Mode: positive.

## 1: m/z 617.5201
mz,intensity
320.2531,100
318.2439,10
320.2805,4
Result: The ion is C36H70N2NaO4+. RT 399 s.

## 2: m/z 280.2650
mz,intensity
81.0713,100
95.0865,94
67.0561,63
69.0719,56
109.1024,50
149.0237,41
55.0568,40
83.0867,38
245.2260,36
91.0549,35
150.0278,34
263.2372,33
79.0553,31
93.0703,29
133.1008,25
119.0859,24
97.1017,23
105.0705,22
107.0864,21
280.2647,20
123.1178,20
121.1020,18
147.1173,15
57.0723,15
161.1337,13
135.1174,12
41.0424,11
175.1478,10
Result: The ion is C18H34NO+. RT 419 s.
Fragment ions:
280.2647 C18H34NO+ precursor
263.2372 C18H31O+
245.2260 C18H29+
147.1173 C11H15+
135.1174 C10H15+
133.1008 C10H13+
123.1178 C9H15+
121.1020 C9H13+
119.0859 C9H11+
109.1024 C8H13+
107.0864 C8H11+
105.0705 C8H9+
97.1017 C7H13+
95.0865 C7H11+
93.0703 C7H9+
91.0549 C7H7+
83.0867 C6H11+
81.0713 C6H9+
79.0553 C6H7+

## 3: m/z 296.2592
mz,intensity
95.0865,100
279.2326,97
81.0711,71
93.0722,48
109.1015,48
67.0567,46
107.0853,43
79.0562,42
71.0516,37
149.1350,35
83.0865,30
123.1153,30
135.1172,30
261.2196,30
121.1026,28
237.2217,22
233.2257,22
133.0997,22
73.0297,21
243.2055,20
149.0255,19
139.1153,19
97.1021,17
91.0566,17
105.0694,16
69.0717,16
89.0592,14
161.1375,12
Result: The ion is C18H34NO2+. RT 398 s.
Fragment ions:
279.2326 C18H31O2+
261.2196 C18H29O+
237.2217 C16H29O+
233.2257 C17H29+
135.1172 C10H15+
121.1026 C9H13+
109.1015 C8H13+
107.0853 C8H11+
105.0694 C8H9+
97.1021 C7H13+
95.0865 C7H11+
83.0865 C6H11+
81.0711 C6H9+
73.0297 C3H5O2+

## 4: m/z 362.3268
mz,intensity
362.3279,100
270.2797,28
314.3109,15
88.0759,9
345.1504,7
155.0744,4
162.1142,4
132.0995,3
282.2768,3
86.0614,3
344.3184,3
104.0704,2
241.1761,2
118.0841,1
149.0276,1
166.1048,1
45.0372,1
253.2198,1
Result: The ion is C20H44NO4+. Likely class: Organonitrogen compounds. RT 402 s.
Fragment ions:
362.3279 C20H44NO4+ precursor
344.3184 C20H42NO3+
270.2797 C17H36NO+
162.1142 C7H16NO3+
104.0704 C4H10NO2+
88.0759 C4H10NO+
86.0614 C4H8NO+
Structure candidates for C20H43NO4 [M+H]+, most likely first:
3-[2,3-dihydroxypropyl(tetradecyl)amino]propane-1,2-diol, CCCCCCCCCCCCCCN(CC(O)CO)CC(O)CO: 0.23
other: 0.77

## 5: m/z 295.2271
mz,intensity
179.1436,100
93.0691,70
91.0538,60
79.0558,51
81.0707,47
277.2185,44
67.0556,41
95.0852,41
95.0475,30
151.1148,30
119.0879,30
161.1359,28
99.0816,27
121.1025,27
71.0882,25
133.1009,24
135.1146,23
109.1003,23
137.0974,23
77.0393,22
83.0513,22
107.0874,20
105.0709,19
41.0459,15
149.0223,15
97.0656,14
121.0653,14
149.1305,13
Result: C18H31O3+; most likely C18H30O3 as [M+H]+. No structure assigned. RT 433 s.
Fragment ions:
277.2185 C18H29O2+
179.1436 C12H19O+
137.0974 C9H13O+
133.1009 C10H13+
121.1025 C9H13+
121.0653 C8H9O+
109.1003 C8H13+
105.0709 C8H9+
99.0816 C6H11O+
97.0656 C6H9O+
95.0852 C7H11+
93.0691 C7H9+
91.0538 C7H7+
81.0707 C6H9+
79.0558 C6H7+
77.0393 C6H5+
67.0556 C5H7+

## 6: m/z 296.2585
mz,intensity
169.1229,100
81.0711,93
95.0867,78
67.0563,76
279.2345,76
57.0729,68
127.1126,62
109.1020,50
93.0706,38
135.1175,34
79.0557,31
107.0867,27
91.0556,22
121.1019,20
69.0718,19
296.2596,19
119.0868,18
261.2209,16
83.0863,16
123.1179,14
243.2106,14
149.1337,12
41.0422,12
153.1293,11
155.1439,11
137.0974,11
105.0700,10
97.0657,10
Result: The ion is C18H34NO2+. RT 436 s.
Fragment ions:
296.2596 C18H34NO2+ precursor
279.2345 C18H31O2+
261.2209 C18H29O+
243.2106 C18H27+
169.1229 C10H17O2+
155.1439 C10H19O+
153.1293 C10H17O+
149.1337 C11H17+
137.0974 C9H13O+
135.1175 C10H15+
127.1126 C8H15O+
123.1179 C9H15+
121.1019 C9H13+
119.0868 C9H11+
109.1020 C8H13+
107.0867 C8H11+
105.0700 C8H9+
97.0657 C6H9O+
95.0867 C7H11+
93.0706 C7H9+
91.0556 C7H7+
83.0863 C6H11+
81.0711 C6H9+
79.0557 C6H7+

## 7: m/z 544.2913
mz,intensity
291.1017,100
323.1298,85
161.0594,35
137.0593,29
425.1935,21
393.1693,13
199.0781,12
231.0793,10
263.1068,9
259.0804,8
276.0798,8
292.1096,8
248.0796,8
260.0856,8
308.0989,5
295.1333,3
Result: C30H42NO8+; most likely C30H38O8 as [M+NH4]+. No structure assigned. RT 423 s.
Fragment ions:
425.1935 C25H29O6+
323.1298 C20H19O4+
291.1017 C19H15O3+
263.1068 C18H15O2+
259.0804 C11H15O7+
231.0793 C17H11O+
161.0594 C10H9O2+
137.0593 C8H9O2+
Structure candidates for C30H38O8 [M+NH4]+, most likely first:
COc1cc(C2Oc3c(OC)cc(C=CCOC(=O)CC(C)C)cc3C2COC(=O)CC(C)C)ccc1O: 0.49
other: 0.51

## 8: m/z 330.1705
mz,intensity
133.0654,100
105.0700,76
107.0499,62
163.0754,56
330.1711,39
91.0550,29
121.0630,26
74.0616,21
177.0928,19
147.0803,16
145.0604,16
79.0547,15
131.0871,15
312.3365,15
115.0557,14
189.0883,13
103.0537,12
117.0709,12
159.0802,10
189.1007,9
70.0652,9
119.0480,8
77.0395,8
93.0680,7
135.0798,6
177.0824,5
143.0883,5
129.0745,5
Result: The ion is C19H24NO4+. Likely class: Benzene and substituted derivatives. RT 441 s.
Fragment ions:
330.1711 C19H24NO4+ precursor
177.0928 C11H13O2+
163.0754 C10H11O2+
159.0802 C11H11O+
147.0803 C10H11O+
135.0798 C9H11O+
133.0654 C9H9O+
131.0871 C10H11+
119.0480 C8H7O+
117.0709 C9H9+
115.0557 C9H7+
107.0499 C7H7O+
105.0700 C8H9+
103.0537 C8H7+
91.0550 C7H7+
79.0547 C6H7+
77.0395 C6H5+

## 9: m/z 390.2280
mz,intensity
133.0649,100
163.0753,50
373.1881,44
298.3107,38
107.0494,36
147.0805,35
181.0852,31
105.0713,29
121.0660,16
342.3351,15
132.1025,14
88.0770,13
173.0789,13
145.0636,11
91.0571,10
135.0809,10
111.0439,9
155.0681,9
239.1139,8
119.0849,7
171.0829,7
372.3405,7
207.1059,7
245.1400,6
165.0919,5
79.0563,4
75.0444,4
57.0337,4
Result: The ion is C22H32NO5+. RT 440 s.
Fragment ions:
245.1400 C12H21O5+
181.0852 C10H13O3+
165.0919 C10H13O2+
163.0753 C10H11O2+
147.0805 C10H11O+
135.0809 C9H11O+
133.0649 C9H9O+
121.0660 C8H9O+
119.0849 C9H11+
111.0439 C6H7O2+
107.0494 C7H7O+
105.0713 C8H9+
75.0444 C3H7O2+
57.0337 C3H5O+

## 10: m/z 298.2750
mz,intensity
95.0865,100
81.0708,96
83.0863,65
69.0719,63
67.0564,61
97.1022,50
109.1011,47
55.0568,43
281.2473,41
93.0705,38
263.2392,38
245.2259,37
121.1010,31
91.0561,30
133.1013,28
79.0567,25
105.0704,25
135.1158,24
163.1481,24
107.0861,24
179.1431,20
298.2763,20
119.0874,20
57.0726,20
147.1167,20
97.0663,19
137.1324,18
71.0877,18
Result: The ion is C18H36NO2+. RT 439 s.
Fragment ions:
298.2763 C18H36NO2+ precursor
281.2473 C18H33O2+
263.2392 C18H31O+
245.2259 C18H29+
163.1481 C12H19+
147.1167 C11H15+
137.1324 C10H17+
135.1158 C10H15+
133.1013 C10H13+
121.1010 C9H13+
119.0874 C9H11+
109.1011 C8H13+
107.0861 C8H11+
105.0704 C8H9+
97.1022 C7H13+
97.0663 C6H9O+
95.0865 C7H11+
93.0705 C7H9+
83.0863 C6H11+
81.0708 C6H9+

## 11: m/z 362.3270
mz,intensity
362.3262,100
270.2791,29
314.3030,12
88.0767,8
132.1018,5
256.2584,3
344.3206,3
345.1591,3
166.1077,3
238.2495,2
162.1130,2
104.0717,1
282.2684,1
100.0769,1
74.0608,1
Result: The ion is C20H44NO4+. RT 399 s.
Fragment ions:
362.3262 C20H44NO4+ precursor
270.2791 C17H36NO+
166.1077 C6H16NO4+
162.1130 C7H16NO3+
132.1018 C6H14NO2+
104.0717 C4H10NO2+
88.0767 C4H10NO+
Structure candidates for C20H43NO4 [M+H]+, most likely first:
3-[2,3-dihydroxypropyl(tetradecyl)amino]propane-1,2-diol, CCCCCCCCCCCCCCN(CC(O)CO)CC(O)CO: 0.23
other: 0.77

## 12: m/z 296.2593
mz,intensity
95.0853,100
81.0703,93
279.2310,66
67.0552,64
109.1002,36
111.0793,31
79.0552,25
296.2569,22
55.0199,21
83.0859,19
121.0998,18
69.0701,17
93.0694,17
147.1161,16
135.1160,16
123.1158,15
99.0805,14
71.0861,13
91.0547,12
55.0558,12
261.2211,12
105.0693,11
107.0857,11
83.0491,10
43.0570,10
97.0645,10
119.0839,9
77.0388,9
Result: The ion is C18H34NO2+. RT 410 s.
Fragment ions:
296.2569 C18H34NO2+ precursor
279.2310 C18H31O2+
261.2211 C18H29O+
147.1161 C11H15+
135.1160 C10H15+
123.1158 C9H15+
111.0793 C7H11O+
109.1002 C8H13+
107.0857 C8H11+
105.0693 C8H9+
99.0805 C6H11O+
97.0645 C6H9O+
95.0853 C7H11+
93.0694 C7H9+
91.0547 C7H7+
83.0859 C6H11+
83.0491 C5H7O+
81.0703 C6H9+
79.0552 C6H7+
77.0388 C6H5+
71.0861 C5H11+
69.0701 C5H9+
67.0552 C5H7+
55.0558 C4H7+

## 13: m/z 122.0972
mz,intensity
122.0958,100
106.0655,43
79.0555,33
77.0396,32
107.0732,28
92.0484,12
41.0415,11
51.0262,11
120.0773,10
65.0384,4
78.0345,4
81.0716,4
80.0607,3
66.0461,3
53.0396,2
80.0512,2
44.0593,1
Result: C8H12N+; most likely C8H11N as [M+H]+. No structure assigned. RT 394 s.
Fragment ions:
122.0958 C8H12N+ precursor
106.0655 C7H8N+
92.0484 C6H6N+
81.0716 C6H9+
79.0555 C6H7+
78.0345 C5H4N+
77.0396 C6H5+
65.0384 C5H5+
53.0396 C4H5+
Structure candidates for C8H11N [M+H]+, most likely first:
2,4,6-Trimethylpyridine, Cc1cc(C)nc(C)c1: 0.28
2,3,6-trimethylpyridine, Cc1ccc(C)c(C)n1: 0.06
2,3,5-Trimethylpyridine, Cc1cnc(C)c(C)c1: 0.04
other: 0.62

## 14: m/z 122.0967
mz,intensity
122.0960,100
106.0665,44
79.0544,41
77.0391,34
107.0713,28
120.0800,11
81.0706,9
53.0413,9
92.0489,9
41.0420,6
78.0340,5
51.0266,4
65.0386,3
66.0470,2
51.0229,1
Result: C8H12N+; most likely C8H11N as [M+H]+. No structure assigned. RT 397 s.
Fragment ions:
122.0960 C8H12N+ precursor
106.0665 C7H8N+
92.0489 C6H6N+
81.0706 C6H9+
79.0544 C6H7+
78.0340 C5H4N+
77.0391 C6H5+
65.0386 C5H5+
Structure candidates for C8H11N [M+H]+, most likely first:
2,4,6-Trimethylpyridine, Cc1cc(C)nc(C)c1: 0.28
2,3,6-trimethylpyridine, Cc1ccc(C)c(C)n1: 0.06
2,3,5-Trimethylpyridine, Cc1cnc(C)c(C)c1: 0.04
other: 0.62

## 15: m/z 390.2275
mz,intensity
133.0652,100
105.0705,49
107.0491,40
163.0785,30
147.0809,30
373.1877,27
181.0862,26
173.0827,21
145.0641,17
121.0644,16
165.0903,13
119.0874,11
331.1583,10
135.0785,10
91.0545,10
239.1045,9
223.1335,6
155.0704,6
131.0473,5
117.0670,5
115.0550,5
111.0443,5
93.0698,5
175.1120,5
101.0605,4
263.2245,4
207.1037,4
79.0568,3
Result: The ion is C22H32NO5+. RT 433 s.
Fragment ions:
223.1335 C13H19O3+
181.0862 C10H13O3+
175.1120 C12H15O+
173.0827 C8H13O4+
165.0903 C10H13O2+
155.0704 C8H11O3+
147.0809 C10H11O+
145.0641 C10H9O+
133.0652 C9H9O+
121.0644 C8H9O+
119.0874 C9H11+
115.0550 C9H7+
111.0443 C6H7O2+
107.0491 C7H7O+
105.0705 C8H9+
101.0605 C5H9O2+
93.0698 C7H9+
91.0545 C7H7+

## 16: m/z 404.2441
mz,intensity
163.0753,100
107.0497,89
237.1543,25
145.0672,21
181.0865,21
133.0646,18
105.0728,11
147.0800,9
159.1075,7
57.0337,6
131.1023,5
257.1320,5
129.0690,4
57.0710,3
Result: The ion is C23H34NO5+. RT 386 s.
Fragment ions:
257.1320 C20H17+
181.0865 C10H13O3+
163.0753 C10H11O2+
147.0800 C10H11O+
133.0646 C9H9O+
107.0497 C7H7O+
57.0337 C3H5O+

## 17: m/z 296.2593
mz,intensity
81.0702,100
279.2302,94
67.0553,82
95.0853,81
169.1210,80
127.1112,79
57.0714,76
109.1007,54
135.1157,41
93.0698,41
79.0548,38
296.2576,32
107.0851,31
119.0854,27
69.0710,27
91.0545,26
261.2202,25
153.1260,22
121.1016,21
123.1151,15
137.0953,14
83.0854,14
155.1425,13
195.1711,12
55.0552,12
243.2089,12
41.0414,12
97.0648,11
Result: The ion is C18H34NO2+. RT 419 s.
Fragment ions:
296.2576 C18H34NO2+ precursor
279.2302 C18H31O2+
261.2202 C18H29O+
155.1425 C10H19O+
137.0953 C9H13O+
135.1157 C10H15+
127.1112 C8H15O+
121.1016 C9H13+
119.0854 C9H11+
109.1007 C8H13+
107.0851 C8H11+
97.0648 C6H9O+
95.0853 C7H11+
93.0698 C7H9+
91.0545 C7H7+
83.0854 C6H11+
81.0702 C6H9+
79.0548 C6H7+
69.0710 C5H9+
67.0553 C5H7+
57.0714 C4H9+
55.0552 C4H7+

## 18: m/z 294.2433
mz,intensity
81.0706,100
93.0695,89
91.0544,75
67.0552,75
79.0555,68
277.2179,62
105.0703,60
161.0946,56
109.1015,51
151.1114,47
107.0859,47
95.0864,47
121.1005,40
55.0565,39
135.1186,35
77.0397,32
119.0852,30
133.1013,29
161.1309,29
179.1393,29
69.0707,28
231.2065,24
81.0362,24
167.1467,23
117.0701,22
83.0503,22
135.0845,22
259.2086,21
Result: The ion is C18H32NO2+. RT 393 s.
Fragment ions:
277.2179 C18H29O2+
259.2086 C18H27O+
151.1114 C10H15O+
135.1186 C10H15+
133.1013 C10H13+
121.1005 C9H13+
119.0852 C9H11+
117.0701 C9H9+
109.1015 C8H13+
107.0859 C8H11+
105.0703 C8H9+
95.0864 C7H11+
93.0695 C7H9+
91.0544 C7H7+
83.0503 C5H7O+
81.0706 C6H9+
79.0555 C6H7+
77.0397 C6H5+
69.0707 C5H9+
67.0552 C5H7+

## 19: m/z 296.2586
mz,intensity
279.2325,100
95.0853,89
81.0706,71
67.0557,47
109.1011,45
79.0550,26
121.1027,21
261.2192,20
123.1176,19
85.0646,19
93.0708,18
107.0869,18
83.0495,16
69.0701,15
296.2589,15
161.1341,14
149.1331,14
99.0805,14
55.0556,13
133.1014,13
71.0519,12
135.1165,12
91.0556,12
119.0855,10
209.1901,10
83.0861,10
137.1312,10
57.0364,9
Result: The ion is C18H34NO2+. RT 403 s.
Fragment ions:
296.2589 C18H34NO2+ precursor
279.2325 C18H31O2+
209.1901 C14H25O+
161.1341 C12H17+
149.1331 C11H17+
135.1165 C10H15+
133.1014 C10H13+
123.1176 C9H15+
121.1027 C9H13+
119.0855 C9H11+
109.1011 C8H13+
107.0869 C8H11+
99.0805 C6H11O+
95.0853 C7H11+
93.0708 C7H9+
91.0556 C7H7+
85.0646 C5H9O+
83.0861 C6H11+
83.0495 C5H7O+
81.0706 C6H9+
79.0550 C6H7+
69.0701 C5H9+
67.0557 C5H7+
55.0556 C4H7+

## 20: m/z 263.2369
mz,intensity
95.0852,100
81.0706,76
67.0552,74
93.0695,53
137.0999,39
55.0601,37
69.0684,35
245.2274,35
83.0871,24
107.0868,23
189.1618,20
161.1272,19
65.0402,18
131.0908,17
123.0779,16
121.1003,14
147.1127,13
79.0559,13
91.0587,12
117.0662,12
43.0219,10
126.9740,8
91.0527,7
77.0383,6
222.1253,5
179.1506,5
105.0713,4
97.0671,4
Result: The ion is C18H31O+. RT 437 s.
Fragment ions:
245.2274 C18H29+
121.1003 C9H13+
107.0868 C8H11+
95.0852 C7H11+
93.0695 C7H9+
83.0871 C6H11+
81.0706 C6H9+
79.0559 C6H7+
77.0383 C6H5+
67.0552 C5H7+
65.0402 C5H5+

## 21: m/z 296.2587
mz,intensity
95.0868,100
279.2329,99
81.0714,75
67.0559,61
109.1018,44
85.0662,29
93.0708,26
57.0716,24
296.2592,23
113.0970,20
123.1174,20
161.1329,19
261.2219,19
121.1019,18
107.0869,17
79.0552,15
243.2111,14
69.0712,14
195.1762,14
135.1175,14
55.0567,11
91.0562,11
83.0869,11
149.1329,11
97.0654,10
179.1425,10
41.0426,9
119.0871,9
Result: The ion is C18H34NO2+. RT 406 s.
Fragment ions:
296.2592 C18H34NO2+ precursor
279.2329 C18H31O2+
261.2219 C18H29O+
243.2111 C18H27+
195.1762 C13H23O+
179.1425 C12H19O+
161.1329 C12H17+
149.1329 C11H17+
135.1175 C10H15+
123.1174 C9H15+
121.1019 C9H13+
119.0871 C9H11+
113.0970 C7H13O+
109.1018 C8H13+
107.0869 C8H11+
97.0654 C6H9O+
95.0868 C7H11+
93.0708 C7H9+
85.0662 C5H9O+
83.0869 C6H11+
81.0714 C6H9+
79.0552 C6H7+
69.0712 C5H9+
67.0559 C5H7+

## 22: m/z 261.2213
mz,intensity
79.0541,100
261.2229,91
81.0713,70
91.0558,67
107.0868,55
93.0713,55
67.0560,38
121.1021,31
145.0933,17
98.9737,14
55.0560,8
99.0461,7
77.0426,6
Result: The ion is C18H29O+. RT 387 s.
Fragment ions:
261.2229 C18H29O+ precursor
121.1021 C9H13+
107.0868 C8H11+
93.0713 C7H9+
91.0558 C7H7+
81.0713 C6H9+
79.0541 C6H7+

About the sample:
Source given for the study: unidentified soil organisms
Instrument: TripleTOF 5600
Run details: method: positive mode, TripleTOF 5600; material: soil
Project: Nitrogen deposition soil samples
Repository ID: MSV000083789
